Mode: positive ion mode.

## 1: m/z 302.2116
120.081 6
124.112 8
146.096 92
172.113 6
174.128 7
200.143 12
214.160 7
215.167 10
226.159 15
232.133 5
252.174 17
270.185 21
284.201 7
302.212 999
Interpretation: C19H28NO2+; most likely C19H27NO2 as [M+H]+. No structure assigned. (p = 0.78). RT 10.3 min.
Peak formulas, by exact mass: 120.081 C8H10N+; 124.112 C8H14N+; 146.096 C10H12N+; 172.113 C12H14N+; 174.128 C12H16N+; 200.143 C14H18N+; 214.160 C15H20N+; 215.167 C15H21N+•; 226.159 C16H20N+; 232.133 C14H18NO2+; 252.174 C18H22N+; 270.185 C18H24NO+; 284.201 C19H26NO+; 302.212 precursor

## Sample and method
Source given for the study: environmental samples
Acquired on: Q Exactive
Study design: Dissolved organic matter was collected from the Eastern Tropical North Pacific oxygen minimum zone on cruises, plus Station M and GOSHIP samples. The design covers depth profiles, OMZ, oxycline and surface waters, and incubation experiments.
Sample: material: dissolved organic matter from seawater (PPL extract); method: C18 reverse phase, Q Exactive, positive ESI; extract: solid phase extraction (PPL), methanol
Data set: Lab ETNP 2017 and 2018
Keywords: DOM, marine metabolomes
